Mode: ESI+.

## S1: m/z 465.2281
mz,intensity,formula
93.0570,5,
106.0648,100,C7H8N+
108.0804,94,C7H10N+
132.0441,81,C8H6NO+
199.1223,3,
225.1019,15,C14H13N2O+
239.1172,4,
332.1739,6,
358.1544,44,C22H20N3O2+
385.2924,4,
Result: Ion C29H29N4O2+, likely [M+H]+ of C29H28N4O2; structure open. Class: Benzene and substituted derivatives. RT = 1163 s.
Ranked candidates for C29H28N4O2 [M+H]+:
Cc1ccc(NC(=O)Nc2ccc(Cc3ccc(NC(=O)Nc4ccc(C)cc4)cc3)cc2)cc1 0.30
Cc1cccc(NC(=O)Nc2ccc(Cc3ccc(NC(=O)Nc4cccc(C)c4)cc3)cc2)c1 0.22
Cc1ccccc1NC(=O)Nc1ccc(Cc2ccc(NC(=O)Nc3ccccc3C)cc2)cc1 0.07
none of these 0.41

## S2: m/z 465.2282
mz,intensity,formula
93.0571,6,
106.0649,100,C7H8N+
108.0805,94,C7H10N+
132.0443,88,C8H6NO+
199.1234,2,
225.1021,17,C14H13N2O+
239.1179,3,
332.1755,9,C21H22N3O+
358.1548,49,C22H20N3O2+
Result: Ion C29H29N4O2+, likely [M+H]+ of C29H28N4O2; structure open. Class: Benzene and substituted derivatives. RT = 1148 s.
Ranked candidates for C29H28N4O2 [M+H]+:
Cc1ccc(NC(=O)Nc2ccc(Cc3ccc(NC(=O)Nc4ccc(C)cc4)cc3)cc2)cc1 0.30
Cc1cccc(NC(=O)Nc2ccc(Cc3ccc(NC(=O)Nc4cccc(C)c4)cc3)cc2)c1 0.22
Cc1ccccc1NC(=O)Nc1ccc(Cc2ccc(NC(=O)Nc3ccccc3C)cc2)cc1 0.07
none of these 0.41

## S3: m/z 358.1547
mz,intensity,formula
108.0804,19,C7H10N+
132.0440,100,C8H6NO+
225.1017,15,C14H13N2O+
358.1525,7,C22H20N3O2+ precursor
Result: Formula only (level 4): ion C22H20N3O2+; adduct uncertain. RT = 1123 s

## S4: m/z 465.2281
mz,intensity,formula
93.0571,6,
106.0648,100,C7H8N+
108.0804,91,C7H10N+
132.0441,92,C8H6NO+
199.1227,2,
225.1021,17,C14H13N2O+
239.1181,4,C15H15N2O+
332.1745,8,C21H22N3O+
358.1544,47,C22H20N3O2+
Result: Ion C29H29N4O2+, likely [M+H]+ of C29H28N4O2; structure open. Class: Benzene and substituted derivatives. RT = 1159 s.
Ranked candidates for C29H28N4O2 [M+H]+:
Cc1ccc(NC(=O)Nc2ccc(Cc3ccc(NC(=O)Nc4ccc(C)cc4)cc3)cc2)cc1 0.30
Cc1cccc(NC(=O)Nc2ccc(Cc3ccc(NC(=O)Nc4cccc(C)c4)cc3)cc2)c1 0.22
Cc1ccccc1NC(=O)Nc1ccc(Cc2ccc(NC(=O)Nc3ccccc3C)cc2)cc1 0.07
none of these 0.41

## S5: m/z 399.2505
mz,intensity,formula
55.0540,22,C4H7+
57.0696,64,C4H9+
58.0729,4,
59.0489,8,C3H7O+
83.0852,54,C6H11+
84.0883,3,
89.0592,3,C4H9O2+
98.9838,61,H4O4P+
101.0957,78,C6H13O+
102.0991,3,
116.9944,5,
124.9996,24,C2H6O4P+
142.1223,4,
143.0102,71,C2H8O5P+
199.0727,100,C6H16O5P+
200.0755,6,
243.0999,3,
299.1612,4,C12H28O6P+
Result: Tri(butoxyethyl)phosphate, C18H39O7P, [M+H]+, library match (level 2). SMILES C(CCC)OCCOP(=O)(OCCOCCCC)OCCOCCCC. Compound class: Organic acids and derivatives > Organic phosphoric acids and derivatives. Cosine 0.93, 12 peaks. RT = 1132 s

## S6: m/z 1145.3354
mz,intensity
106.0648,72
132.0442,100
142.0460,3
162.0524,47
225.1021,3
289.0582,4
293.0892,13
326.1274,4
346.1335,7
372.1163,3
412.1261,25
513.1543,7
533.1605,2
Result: Unknown. RT = 1181 s

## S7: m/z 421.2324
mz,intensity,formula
141.0882,5,C6H14NaO2+
146.9816,98,C2H5NaO4P+
164.9917,3,
203.0442,16,C6H13NaO4P+
221.0547,49,C6H15NaO5P+
241.1781,2,
321.1435,100,C12H27NaO6P+
341.2662,10,C18H38NaO4+ (loss of HPO3)
421.2321,52,C18H39NaO7P+ precursor
Result: Ion C18H39NaO7P+, likely [M+Na]+ of C18H39O7P; structure open. Class: Organic phosphoric acids and derivatives. RT = 1133 s.
Ranked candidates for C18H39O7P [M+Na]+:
Tri(butoxyethyl)phosphate, CCCCOCCOP(=O)(OCCOCCCC)OCCOCCCC 0.17
none of these 0.83

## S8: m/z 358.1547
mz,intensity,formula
108.0804,19,C7H10N+
109.1006,3,
128.1423,2,
132.0440,100,C8H6NO+
155.1060,3,
172.1327,3,
173.1171,5,
225.1016,16,C14H13N2O+
358.1541,7,C22H20N3O2+ precursor
Result: Precursor ion composition C22H20N3O2+; no structure assigned. RT = 1135 s

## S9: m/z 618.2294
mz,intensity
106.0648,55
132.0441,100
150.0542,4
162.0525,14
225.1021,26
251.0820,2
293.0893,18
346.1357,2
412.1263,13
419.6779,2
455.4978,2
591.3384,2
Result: No confident match or formula. RT = 1167 s

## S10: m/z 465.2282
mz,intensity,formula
93.0569,6,
106.0648,100,C7H8N+
108.0804,96,C7H10N+
132.0441,88,C8H6NO+
225.1017,15,C14H13N2O+
239.1178,4,C15H15N2O+
332.1753,7,C21H22N3O+
358.1543,49,C22H20N3O2+
Result: Ion C29H29N4O2+, likely [M+H]+ of C29H28N4O2; structure open. Class: Benzene and substituted derivatives. RT = 1149 s.
Ranked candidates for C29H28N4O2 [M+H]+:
Cc1ccc(NC(=O)Nc2ccc(Cc3ccc(NC(=O)Nc4ccc(C)cc4)cc3)cc2)cc1 0.30
Cc1cccc(NC(=O)Nc2ccc(Cc3ccc(NC(=O)Nc4cccc(C)c4)cc3)cc2)c1 0.22
Cc1ccccc1NC(=O)Nc1ccc(Cc2ccc(NC(=O)Nc3ccccc3C)cc2)cc1 0.07
none of these 0.41

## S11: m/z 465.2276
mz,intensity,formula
93.0569,6,
106.0649,100,C7H8N+
108.0805,95,C7H10N+
132.0442,87,C8H6NO+
225.1021,17,C14H13N2O+
239.1179,4,
332.1754,8,C21H22N3O+
358.1547,49,C22H20N3O2+
Result: Ion C29H29N4O2+, likely [M+H]+ of C29H28N4O2; structure open. Class: Benzene and substituted derivatives. RT = 1139 s.
Ranked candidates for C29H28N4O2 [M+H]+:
Cc1ccc(NC(=O)Nc2ccc(Cc3ccc(NC(=O)Nc4ccc(C)cc4)cc3)cc2)cc1 0.30
Cc1cccc(NC(=O)Nc2ccc(Cc3ccc(NC(=O)Nc4cccc(C)c4)cc3)cc2)c1 0.22
Cc1ccccc1NC(=O)Nc1ccc(Cc2ccc(NC(=O)Nc3ccccc3C)cc2)cc1 0.07
none of these 0.41

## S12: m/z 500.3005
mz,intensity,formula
69.0696,27,C5H9+
91.0539,97,C7H7+
92.0574,4,
111.1166,100,C8H15+
112.1198,7,
149.0229,5,C8H5O3+
170.9160,4,
199.1693,6,C12H23O2+
Result: Ion C29H42NO6+, likely [M+NH4]+ of C29H38O6; structure open. Class: Benzene and substituted derivatives. RT = 1236 s

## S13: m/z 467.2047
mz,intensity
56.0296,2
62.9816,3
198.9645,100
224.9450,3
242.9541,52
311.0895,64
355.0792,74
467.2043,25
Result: Unknown. RT = 1197 s

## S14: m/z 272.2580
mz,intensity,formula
57.0697,9,C4H9+
62.0598,100,C2H8NO+
67.0542,3,
71.0851,13,C5H11+
81.0695,8,C6H9+
83.0851,3,
85.1010,11,C6H13+
95.0852,16,C7H11+
97.1011,4,C7H13+
109.1010,10,C8H13+
123.1162,3,
146.8431,3,
211.2049,3,
254.2469,32,C16H32NO+ (loss of H2O)
255.2316,66,C16H31O2+ (loss of NH3)
272.2584,6,C16H34NO2+ precursor
Result: Level 3: NAE 14:0 | C16H33NO2 | [M+H]+. RT = 1125 s

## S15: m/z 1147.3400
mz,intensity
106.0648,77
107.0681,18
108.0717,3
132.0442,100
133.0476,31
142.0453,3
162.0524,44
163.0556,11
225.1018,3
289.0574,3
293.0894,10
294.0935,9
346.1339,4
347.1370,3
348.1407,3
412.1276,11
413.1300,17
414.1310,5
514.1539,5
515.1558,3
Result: No annotation. RT = 1177 s

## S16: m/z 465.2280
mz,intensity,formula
93.0570,6,
106.0649,100,C7H8N+
107.0683,4,
108.0805,96,C7H10N+
109.0839,4,
132.0443,85,C8H6NO+
133.0477,3,
225.1022,15,C14H13N2O+
239.1180,4,C15H15N2O+
332.1756,7,C21H22N3O+
358.1550,45,C22H20N3O2+
359.1587,6,
Result: Ion C29H29N4O2+, likely [M+H]+ of C29H28N4O2; structure open. Class: Benzene and substituted derivatives. RT = 1131 s.
Ranked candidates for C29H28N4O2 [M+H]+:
Cc1ccc(NC(=O)Nc2ccc(Cc3ccc(NC(=O)Nc4ccc(C)cc4)cc3)cc2)cc1 0.30
Cc1cccc(NC(=O)Nc2ccc(Cc3ccc(NC(=O)Nc4cccc(C)c4)cc3)cc2)c1 0.22
Cc1ccccc1NC(=O)Nc1ccc(Cc2ccc(NC(=O)Nc3ccccc3C)cc2)cc1 0.07
none of these 0.41

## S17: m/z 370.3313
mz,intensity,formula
70.0650,7,C4H8N+
88.0755,47,C4H10NO+
106.0862,100,C4H12NO2+
309.2791,35,C20H37O2+ (loss of C2H7NO)
328.0832,5,
352.3211,9,C22H42NO2+ (loss of H2O)
370.3306,2,C22H44NO3+ precursor
Result: [M+H]+ of FA 18:1 amide of diethanolamine, C22H43NO3. RT = 1205 s

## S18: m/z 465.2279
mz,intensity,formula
93.0568,5,
106.0647,100,C7H8N+
108.0803,95,C7H10N+
132.0440,84,C8H6NO+
199.1227,2,
225.1017,17,C14H13N2O+
239.1173,4,C15H15N2O+
332.1751,7,C21H22N3O+
358.1542,46,C22H20N3O2+
Result: Ion C29H29N4O2+, likely [M+H]+ of C29H28N4O2; structure open. Class: Benzene and substituted derivatives. RT = 1140 s.
Ranked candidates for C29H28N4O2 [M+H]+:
Cc1ccc(NC(=O)Nc2ccc(Cc3ccc(NC(=O)Nc4ccc(C)cc4)cc3)cc2)cc1 0.30
Cc1cccc(NC(=O)Nc2ccc(Cc3ccc(NC(=O)Nc4cccc(C)c4)cc3)cc2)c1 0.22
Cc1ccccc1NC(=O)Nc1ccc(Cc2ccc(NC(=O)Nc3ccccc3C)cc2)cc1 0.07
none of these 0.41

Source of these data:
Source given for the study: environmental samples
Mass spectrometer: Q Exactive
Preparation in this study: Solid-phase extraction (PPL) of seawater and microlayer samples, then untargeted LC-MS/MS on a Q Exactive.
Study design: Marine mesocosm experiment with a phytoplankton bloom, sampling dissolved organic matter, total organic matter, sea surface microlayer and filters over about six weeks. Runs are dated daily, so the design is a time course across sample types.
Setting: seaspray mesocosm
Extract: solid-phase extraction (PPL)
Material: filter
Study: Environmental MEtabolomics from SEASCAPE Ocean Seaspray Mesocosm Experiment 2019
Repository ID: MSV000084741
